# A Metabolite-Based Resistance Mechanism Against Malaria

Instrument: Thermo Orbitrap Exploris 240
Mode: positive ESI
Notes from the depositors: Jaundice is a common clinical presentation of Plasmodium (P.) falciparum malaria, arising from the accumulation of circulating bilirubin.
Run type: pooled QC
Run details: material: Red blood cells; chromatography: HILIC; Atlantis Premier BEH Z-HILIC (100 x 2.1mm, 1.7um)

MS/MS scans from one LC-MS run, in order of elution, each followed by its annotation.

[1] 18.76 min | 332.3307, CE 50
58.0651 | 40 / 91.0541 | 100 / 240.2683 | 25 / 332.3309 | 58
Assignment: Benzyl-dimethyl-tetradecylammonium, CCCCCCCCCCCCCC[N+](C)(C)Cc1ccccc1 or a close isomer (C23H42N, [M]+). Class: Benzene and substituted derivatives. Estimated probability 0.97.
Structure candidates for C23H42N [M]+, most likely first: Benzyl-dimethyl-tetradecylammonium, CCCCCCCCCCCCCC[N+](C)(C)Cc1ccccc1, p=97% | not listed, p=3%
Fragment ions: 332.3309 C23H42N+ (precursor) | 240.2683 C16H34N+ loss of C7H8 | 91.0541 C7H7+ | 58.0651 C3H8N+

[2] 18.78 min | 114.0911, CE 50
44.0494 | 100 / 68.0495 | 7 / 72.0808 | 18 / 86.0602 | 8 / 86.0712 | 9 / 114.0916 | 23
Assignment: Ion formula C6H12NO+; adduct and structure open. Estimated probability 0.97.
Fragment ions: 114.0916 C6H12NO+ (precursor) | 86.0602 C4H8NO+ loss of C2H4 | 72.0808 C4H10N+ loss of C2H2O | 68.0495 C4H6N+ loss of C2H6O | 44.0494 C2H6N+ loss of C4H6O

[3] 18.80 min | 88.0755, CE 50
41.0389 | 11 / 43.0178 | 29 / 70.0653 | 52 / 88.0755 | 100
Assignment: Ion C4H10NO+, likely [M+H]+ of C4H9NO; structure open. Estimated probability 0.97.
Structure candidates for C4H9NO [M+H]+, most likely first: 2-(1-Aziridinyl)ethanol, OCCN1CC1, p=21% | Dimethylacetamide, CC(=O)N(C)C, p=5% | pyrrolidin-3-ol, OC1CCNC1, p=5% | 2-methylazetidin-2-ol, CC1(O)CCN1, p=3% | not listed, p=66%
Fragment ions: 88.0755 C4H10NO+ (precursor) | 70.0653 C4H8N+ loss of H2O | 43.0178 C2H3O+ loss of C2H7N | 41.0389 C3H5+ loss of CH5NO

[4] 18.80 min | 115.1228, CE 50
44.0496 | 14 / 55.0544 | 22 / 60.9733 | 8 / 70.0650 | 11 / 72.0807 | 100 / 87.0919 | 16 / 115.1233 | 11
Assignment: Ion C6H15N2+, likely [M+H]+ of C6H14N2; structure open. Estimated probability 0.74.
Structure candidates for C6H14N2 [M+H]+, most likely first: 2,4,5-trimethylimidazolidine, CC1NC(C)C(C)N1, p=5% | 2-methyl-1,3-diazepane, CC1NCCCCN1, p=4% | N'-ethenylbutane-1,4-diamine, C=CNCCCCN, p=4% | 2-(aziridin-1-yl)-2-methylpropan-1-amine, CC(C)(CN)N1CC1, p=3% | not listed, p=84%
Fragment ions: 115.1233 C6H15N2+ (precursor) | 87.0919 C4H11N2+ loss of C2H4 | 72.0807 C4H10N+ loss of C2H5N | 70.0650 C4H8N+ loss of C2H7N | 55.0544 C4H7+ loss of C2H8N2 | 44.0496 C2H6N+ loss of C4H9N

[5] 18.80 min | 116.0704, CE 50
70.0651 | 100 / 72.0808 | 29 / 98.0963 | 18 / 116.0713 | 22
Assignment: Best structure, with high confidence: Proline, O=C(O)C1CCCN1 (C5H9NO2, [M+H]+). Class: Carboxylic acids and derivatives. Estimated probability 0.95.
Structure candidates for C5H9NO2 [M+H]+, most likely first: Proline, O=C(O)C1CCCN1, p=95% | not listed, p=5%
Fragment ions: 116.0713 C5H10NO2+ (precursor) | 72.0808 C4H10N+ loss of CO2 | 70.0651 C4H8N+ pyrrolinium (proline/pyrrolidine immonium)

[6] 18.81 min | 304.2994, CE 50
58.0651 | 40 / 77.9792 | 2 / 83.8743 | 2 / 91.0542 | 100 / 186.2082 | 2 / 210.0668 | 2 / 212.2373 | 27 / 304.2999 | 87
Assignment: Ion formula C21H38N+; adduct and structure open. Class: Benzene and substituted derivatives. Estimated probability 1.00.
Fragment ions: 304.2999 C21H38N+ (precursor) | 212.2373 C14H30N+ loss of C7H8 | 91.0542 C7H7+ | 58.0651 C3H8N+

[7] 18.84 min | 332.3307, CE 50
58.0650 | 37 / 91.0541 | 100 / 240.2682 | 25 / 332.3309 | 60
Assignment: Benzyl-dimethyl-tetradecylammonium, CCCCCCCCCCCCCC[N+](C)(C)Cc1ccccc1 or a close isomer (C23H42N, [M]+). Class: Benzene and substituted derivatives. Estimated probability 0.97.
Structure candidates for C23H42N [M]+, most likely first: Benzyl-dimethyl-tetradecylammonium, CCCCCCCCCCCCCC[N+](C)(C)Cc1ccccc1, p=97% | not listed, p=3%
Fragment ions: 332.3309 C23H42N+ (precursor) | 240.2682 C16H34N+ loss of C7H8 | 91.0541 C7H7+ | 58.0650 C3H8N+

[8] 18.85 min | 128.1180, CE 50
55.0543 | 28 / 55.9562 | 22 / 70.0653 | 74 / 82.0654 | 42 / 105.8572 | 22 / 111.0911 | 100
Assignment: Ion formula C6H14N3+; adduct and structure open. Estimated probability 1.00.
Fragment ions: 111.0911 C6H11N2+ loss of NH3 | 82.0654 C5H8N+ loss of CH6N2 | 70.0653 C4H8N+ loss of C2H6N2 | 55.0543 C4H7+ loss of C2H7N3

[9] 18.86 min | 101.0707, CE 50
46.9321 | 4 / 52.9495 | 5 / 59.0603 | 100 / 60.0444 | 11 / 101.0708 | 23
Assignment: Ion formula C4H9N2O+; adduct and structure open. Estimated probability 0.95.
Fragment ions: 101.0708 C4H9N2O+ (precursor) | 60.0444 C2H6NO+ loss of C2H3N | 59.0603 C2H7N2+ loss of C2H2O

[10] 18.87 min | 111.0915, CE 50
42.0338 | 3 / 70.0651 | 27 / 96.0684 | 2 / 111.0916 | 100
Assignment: Ion formula C6H11N2+; adduct and structure open. Estimated probability 0.99.
Fragment ions: 111.0916 C6H11N2+ (precursor) | 70.0651 C4H8N+ loss of C2H3N | 42.0338 C2H4N+ loss of C4H7N

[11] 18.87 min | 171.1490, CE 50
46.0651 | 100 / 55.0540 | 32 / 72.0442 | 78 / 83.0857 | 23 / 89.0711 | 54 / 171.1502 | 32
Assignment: Best structure, with high confidence: 3-Cyclohexyl-1,1-dimethylurea, CN(C)C(=O)NC1CCCCC1 (C9H18N2O, [M+H]+). Class: Organic carbonic acids and derivatives. Estimated probability 0.92.
Structure candidates for C9H18N2O [M+H]+, most likely first: 3-Cyclohexyl-1,1-dimethylurea, CN(C)C(=O)NC1CCCCC1, p=92% | not listed, p=8%
Fragment ions: 171.1502 C9H19N2O+ (precursor) | 89.0711 C3H9N2O+ loss of C6H10 | 83.0857 C6H11+ from *C1CCCCC1 | 72.0442 C3H6NO+ loss of C6H13N | 55.0540 C4H7+ | 46.0651 C2H8N+

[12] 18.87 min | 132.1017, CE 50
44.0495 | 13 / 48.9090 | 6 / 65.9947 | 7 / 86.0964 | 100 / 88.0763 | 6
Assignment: Ion C6H14NO2+, likely [M+H]+ of C6H13NO2; structure open. Class: Carboxylic acids and derivatives. Estimated probability 0.91.
Structure candidates for C6H13NO2 [M+H]+, most likely first: Leucine, CC(C)CC(N)C(=O)O, p=25% | not listed, p=75%
Fragment ions: 88.0763 C4H10NO+ loss of C2H4O | 86.0964 C5H12N+ loss of CH2O2 | 44.0495 C2H6N+ loss of C4H8O2

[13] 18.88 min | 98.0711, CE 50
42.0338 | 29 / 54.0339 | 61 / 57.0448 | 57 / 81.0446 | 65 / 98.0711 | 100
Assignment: Ion formula C4H8N3+; adduct and structure open. Estimated probability 1.00.
Fragment ions: 98.0711 C4H8N3+ (precursor) | 81.0446 C4H5N2+ loss of NH3 | 57.0448 C2H5N2+ loss of C2H3N | 54.0339 C3H4N+ loss of CH4N2 | 42.0338 C2H4N+ loss of C2H4N2

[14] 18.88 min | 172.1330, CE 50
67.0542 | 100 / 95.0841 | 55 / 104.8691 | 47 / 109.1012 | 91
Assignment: Ion formula C9H18NO2+; adduct and structure open. Estimated probability 1.00.
Fragment ions: 109.1012 C8H13+ loss of CH5NO2 | 67.0542 C5H7+

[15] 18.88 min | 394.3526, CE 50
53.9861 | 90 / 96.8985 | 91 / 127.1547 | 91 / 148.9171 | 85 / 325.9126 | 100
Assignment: No annotation.

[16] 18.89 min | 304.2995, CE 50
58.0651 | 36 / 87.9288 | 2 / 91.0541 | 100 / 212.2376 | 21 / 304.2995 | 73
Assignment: Ion formula C21H38N+; adduct and structure open. Class: Benzene and substituted derivatives. Estimated probability 1.00.
Fragment ions: 304.2995 C21H38N+ (precursor) | 212.2376 C14H30N+ loss of C7H8 | 91.0541 C7H7+ | 58.0651 C3H8N+

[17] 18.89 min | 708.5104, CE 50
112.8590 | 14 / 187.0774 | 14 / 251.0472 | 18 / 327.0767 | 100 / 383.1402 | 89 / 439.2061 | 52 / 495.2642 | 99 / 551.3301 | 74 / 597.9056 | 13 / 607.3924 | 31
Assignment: Not annotated.

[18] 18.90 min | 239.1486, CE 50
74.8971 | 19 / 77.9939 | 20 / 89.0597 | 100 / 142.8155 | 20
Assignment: Ion formula C10H23O6+; adduct and structure open. Estimated probability 0.95.
Structure candidates for C10H22O6 [M+H]+, most likely first: pentaethylene glycol, OCCOCCOCCOCCOCCO, p=48% | not listed, p=52%
Fragment ions: 89.0597 C4H9O2+

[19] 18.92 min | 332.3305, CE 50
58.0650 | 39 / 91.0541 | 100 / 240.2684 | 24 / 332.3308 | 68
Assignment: Benzyl-dimethyl-tetradecylammonium, CCCCCCCCCCCCCC[N+](C)(C)Cc1ccccc1 or a close isomer (C23H42N, [M]+). Estimated probability 0.97.
Structure candidates for C23H42N [M]+, most likely first: Benzyl-dimethyl-tetradecylammonium, CCCCCCCCCCCCCC[N+](C)(C)Cc1ccccc1, p=97% | not listed, p=3%
Fragment ions: 332.3308 C23H42N+ (precursor) | 240.2684 C16H34N+ loss of C7H8 | 91.0541 C7H7+ | 58.0650 C3H8N+

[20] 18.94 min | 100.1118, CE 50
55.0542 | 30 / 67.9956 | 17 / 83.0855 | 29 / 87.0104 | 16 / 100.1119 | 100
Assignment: Ion formula C6H14N+; adduct and structure open. Estimated probability 1.00.
Fragment ions: 100.1119 C6H14N+ (precursor) | 83.0855 C6H11+ loss of NH3 | 55.0542 C4H7+ loss of C2H7N

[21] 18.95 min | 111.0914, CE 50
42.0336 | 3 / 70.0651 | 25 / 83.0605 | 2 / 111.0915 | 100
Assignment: Ion formula C6H11N2+; adduct and structure open. Estimated probability 0.99.
Fragment ions: 111.0915 C6H11N2+ (precursor) | 83.0605 C4H7N2+ loss of C2H4 | 70.0651 C4H8N+ loss of C2H3N | 42.0336 C2H4N+ loss of C4H7N

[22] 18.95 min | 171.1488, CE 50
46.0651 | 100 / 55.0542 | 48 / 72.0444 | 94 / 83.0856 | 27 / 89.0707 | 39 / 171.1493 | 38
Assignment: Best structure, with high confidence: 3-Cyclohexyl-1,1-dimethylurea, CN(C)C(=O)NC1CCCCC1 (C9H18N2O, [M+H]+). Class: Organic carbonic acids and derivatives. Estimated probability 0.92.
Structure candidates for C9H18N2O [M+H]+, most likely first: 3-Cyclohexyl-1,1-dimethylurea, CN(C)C(=O)NC1CCCCC1, p=92% | not listed, p=8%
Fragment ions: 171.1493 C9H19N2O+ (precursor) | 89.0707 C3H9N2O+ loss of C6H10 | 83.0856 C6H11+ from *C1CCCCC1 | 72.0444 C3H6NO+ loss of C6H13N | 55.0542 C4H7+ | 46.0651 C2H8N+

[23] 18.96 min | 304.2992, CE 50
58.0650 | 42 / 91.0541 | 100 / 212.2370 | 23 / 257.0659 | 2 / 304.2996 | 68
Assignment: Ion formula C21H38N+; adduct and structure open. Class: Benzene and substituted derivatives. Estimated probability 1.00.
Fragment ions: 304.2996 C21H38N+ (precursor) | 212.2370 C14H30N+ loss of C7H8 | 91.0541 C7H7+ | 58.0650 C3H8N+

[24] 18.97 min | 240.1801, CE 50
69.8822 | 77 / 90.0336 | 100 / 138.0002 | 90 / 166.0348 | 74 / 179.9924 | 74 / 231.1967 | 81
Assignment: Unknown.

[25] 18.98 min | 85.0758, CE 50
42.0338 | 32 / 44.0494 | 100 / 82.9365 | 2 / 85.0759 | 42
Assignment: Ion formula C4H9N2+; adduct and structure open. Estimated probability 0.95.
Fragment ions: 85.0759 C4H9N2+ (precursor) | 44.0494 C2H6N+ loss of C2H3N | 42.0338 C2H4N+ loss of C2H5N

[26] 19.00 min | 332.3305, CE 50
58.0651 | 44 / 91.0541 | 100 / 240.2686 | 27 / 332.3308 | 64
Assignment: Ion formula C23H42N+; adduct and structure open. Class: Benzene and substituted derivatives. Estimated probability 1.00.
Fragment ions: 332.3308 C23H42N+ (precursor) | 240.2686 C16H34N+ loss of C7H8 | 91.0541 C7H7+ | 58.0651 C3H8N+

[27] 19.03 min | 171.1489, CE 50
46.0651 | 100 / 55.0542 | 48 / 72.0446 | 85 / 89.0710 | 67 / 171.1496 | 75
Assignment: Ion C9H19N2O+, likely [M+H]+ of C9H18N2O; structure open. Class: Organic carbonic acids and derivatives. Estimated probability 0.99.
Structure candidates for C9H18N2O [M+H]+, most likely first: 3-Cyclohexyl-1,1-dimethylurea, CN(C)C(=O)NC1CCCCC1, p=31% | not listed, p=69%
Fragment ions: 171.1496 C9H19N2O+ (precursor) | 89.0710 C3H9N2O+ loss of C6H10 | 72.0446 C3H6NO+ loss of C6H13N | 55.0542 C4H7+ | 46.0651 C2H8N+

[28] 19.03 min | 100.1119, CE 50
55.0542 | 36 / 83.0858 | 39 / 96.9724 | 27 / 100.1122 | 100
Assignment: Ion formula C6H14N+; adduct and structure open. Estimated probability 1.00.
Fragment ions: 100.1122 C6H14N+ (precursor) | 83.0858 C6H11+ loss of NH3 | 55.0542 C4H7+ loss of C2H7N

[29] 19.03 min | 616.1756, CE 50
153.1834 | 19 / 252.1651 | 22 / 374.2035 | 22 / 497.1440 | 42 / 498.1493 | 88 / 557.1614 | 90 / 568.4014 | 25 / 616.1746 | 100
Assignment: Unknown.

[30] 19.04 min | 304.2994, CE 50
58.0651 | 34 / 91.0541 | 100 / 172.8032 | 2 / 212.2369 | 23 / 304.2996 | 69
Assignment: Benzododecinium, CCCCCCCCCCCC[N+](C)(C)Cc1ccccc1 or a close isomer (C21H38N, [M]+). Estimated probability 0.97.
Structure candidates for C21H38N [M]+, most likely first: Benzododecinium, CCCCCCCCCCCC[N+](C)(C)Cc1ccccc1, p=97% | not listed, p=3%
Fragment ions: 304.2996 C21H38N+ (precursor) | 212.2369 C14H30N+ loss of C7H8 | 91.0541 C7H7+ | 58.0651 C3H8N+
